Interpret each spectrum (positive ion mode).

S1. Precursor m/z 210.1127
58.0649; 25.51% C3H8N+ loss of C8H8O3
91.0539; 8.38% C7H7+ loss of C4H9NO3
118.0649; 2.86%
119.0491; 3.99%
135.0439; 7.43% C8H7O2+ loss of C3H9NO
137.0596; 19.67% C8H9O2+ loss of C3H7NO
146.0601; 3.23%
163.0387; 5.80%
164.0705; 100.00% C9H10NO2+ loss of C2H6O
210.1136; 2.85% C11H16NO3+ (precursor)
ID: Composition C11H16NO3+; not identified further. Estimated probability 1.00. RT 55 s.

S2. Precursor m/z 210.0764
58.0649; 13.20%
91.0540; 8.65% C7H7+ loss of C3H5NO4
118.0649; 2.64% C8H8N+ loss of C2H4O4
119.0489; 2.86% C8H7O+ loss of C2H5NO3
135.0439; 5.48% C8H7O2+ loss of C2H5NO2
137.0596; 17.43% C8H9O2+ loss of C2H3NO2
146.0600; 3.25% C9H8NO+ loss of CH2O2 + H2O
163.0389; 4.37%
164.0705; 100.00% C9H10NO2+ loss of CH2O2
ID: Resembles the [M+H]+ spectrum of 3-Hydroxyphenylalanine (NC(Cc1cccc(O)c1)C(=O)O, m/z 182.0812); the precursor differs by +CO. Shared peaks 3, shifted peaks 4. That gives C10H11NO4 ([M+H]+). The formula is firmer than the structure. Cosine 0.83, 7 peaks. RT 55 s.

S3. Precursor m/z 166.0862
67.0540; 2.13%
91.0540; 24.54% C7H7+ loss of C2H5NO2
93.0696; 9.37% C7H9+ loss of C2H3NO2
95.0489; 11.33% C6H7O+ loss of C3H5NO
103.0540; 21.47% C8H7+ loss of CH5NO2
119.0490; 7.69% C8H7O+ loss of CH5NO
120.0806; 9.46% C8H10N+ loss of CH2O2
121.0646; 100.00% C8H9O+ loss of CH3NO
123.0439; 17.97% C7H7O2+ loss of C2H5N
131.0489; 13.96% C9H7O+ loss of H2O + NH3
137.0596; 75.98% C8H9O2+ loss of CH3N
148.0755; 3.59%
149.0596; 24.34% C9H9O2+ loss of NH3
166.0863; 12.16% C9H12NO2+ (precursor)
ID: Composition C9H12NO2+; not identified further. Estimated probability 1.00. RT 57 s.

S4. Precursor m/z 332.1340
69.0332; 3.78%
85.0280; 4.71% C4H5O2+
97.0282; 2.52%
106.0649; 3.00%
108.0805; 100.00% C7H10N+
124.0754; 6.12% C7H10NO+
134.0599; 5.71% C8H8NO+ loss of C6H14O7
136.0756; 12.15% C8H10NO+ loss of C6H12O7
152.0705; 70.51% C8H10NO2+ loss of C6H12O6
170.0812; 2.54%
314.1246; 2.13%
ID: Composition C14H22NO8+; not identified further. Class: Pyridines and derivatives. Estimated probability 1.00. RT 57 s.

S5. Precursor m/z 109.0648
51.0229; 4.11% C4H3+ loss of C3H6O
53.0022; 3.02%
53.0384; 100.00% C4H5+ loss of C3H4O
55.0177; 26.66% C3H3O+ loss of C4H6
55.0540; 6.79% C4H7+ loss of C3H2O
65.0384; 54.83% C5H5+ loss of C2H4O
66.0461; 11.65%
67.0539; 13.06% C5H7+ loss of C2H2O
69.0446; 2.24%
79.0540; 89.70% C6H7+ loss of CH2O
81.0332; 26.64% C5H5O+ loss of C2H4
81.0696; 54.00% C6H9+ loss of CO
91.0540; 56.98% C7H7+ loss of H2O
94.0410; 85.01% C6H6O+•
95.0488; 13.75% C6H7O+ loss of CH2
107.0489; 17.35%
109.0646; 24.60% C7H9O+ (precursor)
ID: Likely formula C7H8O ([M+H]+, ion C7H9O+). Estimated probability 0.86. RT 60 s.

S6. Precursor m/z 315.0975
70.0649; 5.87% C4H8N+
85.0283; 3.36%
97.0283; 4.23% C5H5O2+
123.0442; 3.23%
126.0548; 7.95% C6H8NO2+ loss of C10H7NO3
135.0440; 7.89% C8H7O2+ loss of C8H8N2O3
136.0620; 3.16%
137.0597; 13.66% C8H9O2+ loss of C8H6N2O3
150.0548; 22.96% C8H8NO2+ loss of C8H7NO3
151.0624; 8.36%
152.0341; 19.27% C7H6NO3+ loss of C9H9NO2
152.0703; 11.73% C8H10NO2+ loss of C8H5NO3
162.0549; 21.20% C9H8NO2+ loss of C7H7NO3
164.0342; 24.27% C8H6NO3+ loss of C8H9NO2
164.0706; 5.36% C9H10NO2+ loss of C7H5NO3
166.0861; 3.55%
190.0497; 100.00% C10H8NO3+ loss of C6H7NO2
193.0604; 4.77% C9H9N2O3+ loss of C7H6O2
224.0707; 15.83% C14H10NO2+ loss of C2H5NO3
242.0810; 10.55% C14H12NO3+ loss of C2H3NO2
251.0813; 13.76% C15H11N2O2+ loss of CH2O2 + H2O
252.0653; 77.00% C15H10NO3+ loss of CH5NO2
270.0760; 10.21% C15H12NO4+ loss of CH3NO
279.0767; 14.05% C16H11N2O3+ loss of 2 H2O
280.0604; 69.73% C16H10NO4+ loss of H2O + NH3
287.1031; 9.53% C15H15N2O4+ loss of CO
297.0859; 6.37% C16H13N2O4+ loss of H2O
298.0709; 76.22% C16H12NO5+ loss of NH3
ID: Likely formula C16H14N2O5 ([M+H]+, ion C16H15N2O5+). Estimated probability 0.84. RT 60 s.
Structure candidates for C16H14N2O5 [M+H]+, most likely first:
Nc1cc(O)c(O)cc1-c1cocc1-c1cc(O)c(O)cc1N (0.12)
none of these (0.88)

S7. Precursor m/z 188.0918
55.0541; 55.57% C4H7+ loss of C4H7NO4
56.0493; 100.00% C3H6N+ loss of C5H8O4
57.0333; 24.29% C3H5O+ loss of C5H9NO3
59.0489; 5.13% C3H7O+ loss of C5H7NO3
60.0442; 28.34% C2H6NO+ loss of C6H8O3
65.0384; 6.00% C5H5+ loss of C3H9NO4
67.0540; 24.88% C5H7+ loss of C3H7NO4
70.0649; 18.49% C4H8N+ loss of C4H6O4
74.0598; 47.90% C3H8NO+ loss of C5H6O3
75.0438; 7.02% C3H7O2+ loss of C5H7NO2
81.0696; 7.12% C6H9+ loss of C2H5NO4
82.0649; 21.00% C5H8N+ loss of C3H6O4
83.0489; 40.92% C5H7O+ loss of C3H7NO3
84.0805; 22.25% C5H10N+ loss of C3H4O4
85.0282; 6.41% C4H5O2+ loss of C4H9NO2
85.0646; 5.58% C5H9O+ loss of C3H5NO3
86.0234; 7.03% C3H4NO2+ loss of C5H10O2
98.0598; 38.65% C5H8NO+ loss of C3H6O3
100.0391; 32.35% C4H6NO2+ loss of C4H8O2
100.0755; 26.68% C5H10NO+ loss of C3H4O3
101.0595; 10.89% C5H9O2+ loss of C3H5NO2
114.0549; 6.26% C5H8NO2+ loss of C3H6O2
124.0392; 4.63% C6H6NO2+ loss of C2H8O2
124.1119; 8.82%
125.0232; 5.27% C6H5O3+ loss of C2H9NO
142.0498; 8.47% C6H8NO3+ loss of C2H6O
142.1226; 16.92%
146.0811; 12.12% C6H12NO3+ loss of C2H2O
ID: Composition C8H14NO4+; not identified further. Estimated probability 1.00. RT 61 s.

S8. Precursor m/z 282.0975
91.0539; 7.74% C7H7+ loss of C6H9NO6
119.0487; 3.83%
121.0646; 4.83% C8H9O+ loss of C5H7NO5
134.0961; 9.08% C9H12N+ loss of C4H4O6
137.0594; 88.09% C8H9O2+ loss of C5H7NO4
161.0597; 2.17%
170.0284; 2.25%
173.0598; 3.75%
189.0548; 2.53%
218.0814; 100.00% C12H12NO3+ loss of CH2O2 + H2O
219.0662; 3.79%
236.0920; 75.15% C12H14NO4+ loss of CH2O2
236.1197; 2.52%
264.0888; 3.26%
ID: Likely formula C13H15NO6 ([M+H]+, ion C13H16NO6+). Estimated probability 0.94. RT 61 s.
Structure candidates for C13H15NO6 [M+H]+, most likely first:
O=C(O)CCC(=NCCc1ccc(O)c(O)c1)C(=O)O (in silico) (0.09)
O=C(O)C(Cc1ccc(O)c(O)c1)N1CC(O)CC1=O (0.08)
O=C(CCC(=O)C(=O)O)NCCc1ccc(O)c(O)c1 (in silico) (0.04)
C=CC1=C(C=CO)C(=O)N(C(CCC(=O)O)C(=O)O)C1 (0.03)
none of these (0.76)

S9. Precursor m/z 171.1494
53.9393; 31.71%
55.0544; 43.70% C4H7+ loss of C5H12N2O
55.9346; 8.67%
57.0701; 3.67%
70.0653; 3.18%
70.9420; 19.31%
71.9496; 4.57%
72.0446; 100.00% C3H6NO+ loss of C6H13N
72.0809; 7.39% C4H10N+ loss of C5H9NO
72.9373; 8.77%
78.9974; 4.15%
82.9336; 8.94%
83.0857; 12.51% C6H11+ loss of C3H8N2O
88.9526; 15.08%
89.0712; 13.55% C3H9N2O+ loss of C6H10
96.0809; 4.21% C6H10N+ loss of C3H9NO
97.0082; 5.62%
100.1125; 23.66% C6H14N+ loss of C3H5NO
111.0447; 3.53%
113.1083; 9.79%
118.9546; 5.17%
126.9569; 4.65%
ID: Likely formula C9H18N2O ([M+H]+, ion C9H19N2O+). Estimated probability 0.91. RT 66 s.
Structure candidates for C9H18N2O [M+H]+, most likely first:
3-Cyclohexyl-1,1-dimethylurea, CN(C)C(=O)NC1CCCCC1 (0.13)
none of these (0.87)

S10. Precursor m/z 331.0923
123.0439; 10.09% C7H7O2+
150.0548; 2.58%
164.0342; 2.11%
184.0757; 2.82%
185.0598; 2.18%
192.0291; 3.23%
197.0595; 3.85%
212.0706; 51.17% C13H10NO2+ loss of C3H5NO4
213.0547; 19.80% C13H9O3+ loss of C3H6N2O3
222.0551; 8.85% C14H8NO2+ loss of C2H7NO4
225.0547; 3.82%
230.0813; 9.86% C13H12NO3+ loss of C3H3NO3
240.0654; 100.00% C14H10NO3+ loss of C2H5NO3
241.0495; 25.44% C14H9O4+ loss of C2H6N2O2
243.0651; 2.66%
250.0498; 55.86% C15H8NO3+ loss of CH7NO3
258.0760; 48.90% C14H12NO4+ loss of C2H3NO2
267.0764; 2.34%
268.0603; 65.48% C15H10NO4+ loss of CH5NO2
277.0610; 4.63% C16H9N2O3+ loss of 3 H2O
278.0448; 23.51%
284.0550; 2.48%
285.0870; 2.33%
286.0712; 22.29% C15H12NO5+ loss of CH3NO
295.0714; 11.29% C16H11N2O4+ loss of 2 H2O
296.0554; 34.42% C16H10NO5+ loss of H2O + NH3
313.0820; 6.79% C16H13N2O5+ loss of H2O
314.0658; 7.89% C16H12NO6+ loss of NH3
ID: Likely formula C16H14N2O6 ([M+H]+, ion C16H15N2O6+). Estimated probability 0.97. RT 67 s.

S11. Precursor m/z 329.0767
94.0287; 6.96% C5H4NO+
122.0232; 6.84% C6H4NO2+
123.0439; 18.88% C7H7O2+
137.0596; 67.82% C8H9O2+ loss of C8H4N2O4
138.0185; 6.78% C6H4NO3+ loss of C10H9NO3
140.0341; 12.51% C6H6NO3+ loss of C10H7NO3
162.0550; 7.49% C9H8NO2+ loss of C7H5NO4
164.0703; 15.34%
179.0578; 10.31% C9H9NO3+•
180.0654; 53.91%
204.0657; 12.74% C11H10NO3+ loss of C5H3NO3
212.0701; 6.90% C13H10NO2+ loss of C3H3NO4
216.0652; 9.27% C12H10NO3+ loss of C4H3NO3
227.0814; 28.76% C13H11N2O2+ loss of C3H2O4
228.0656; 15.83% C13H10NO3+ loss of C3H3NO3
237.0655; 12.20% C14H9N2O2+ loss of C2H4O4
238.0497; 16.36% C14H8NO3+ loss of C2H5NO3
240.0656; 9.00% C14H10NO3+ loss of C2H3NO3
245.0921; 29.37% C13H13N2O3+ loss of C3O3
255.0764; 100.00% C14H11N2O3+ loss of C2H2O3
256.0600; 14.82% C14H10NO4+ loss of C2H3NO2
265.0614; 11.16%
266.0439; 13.02% C15H8NO4+ loss of CH5NO2
273.0868; 11.08% C14H13N2O4+ loss of C2O2
283.0713; 31.10% C15H11N2O4+ loss of CH2O2
284.0558; 25.05% C15H10NO5+ loss of CH3NO
301.0818; 7.53% C15H13N2O5+ loss of CO
311.0664; 18.46% C16H11N2O5+ loss of H2O
ID: Likely formula C16H12N2O6 ([M+H]+, ion C16H13N2O6+). Estimated probability 0.82. RT 67 s.

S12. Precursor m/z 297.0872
59.0564; 5.55%
97.0294; 5.50%
113.9637; 6.37%
185.1073; 5.59%
213.1021; 15.69% C13H13N2O+ loss of C3O3
223.0869; 13.42% C14H11N2O+ loss of C2H2O3
224.0953; 6.63%
225.1023; 74.61% C14H13N2O+ loss of C2O3
226.0749; 6.86%
227.0831; 5.17%
241.0973; 100.00% C14H13N2O2+ loss of C2O2
251.0817; 19.91% C15H11N2O2+ loss of CH2O2
269.0925; 55.22% C15H13N2O3+ loss of CO
279.0764; 11.89% C16H11N2O3+ loss of H2O
297.0894; 6.06% C16H13N2O4+ (precursor)
ID: Composition C16H13N2O4+; not identified further. Estimated probability 0.99. RT 67 s.

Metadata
Species: Piper
MS platform: Orbitrap ID-X
Preparation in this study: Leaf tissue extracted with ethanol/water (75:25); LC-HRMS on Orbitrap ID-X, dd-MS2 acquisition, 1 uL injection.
Extract: ethanol/water 75:25
Method: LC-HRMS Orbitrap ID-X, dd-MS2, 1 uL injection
Material: leaf
Project: Piper Plants LC-HRMS Screening
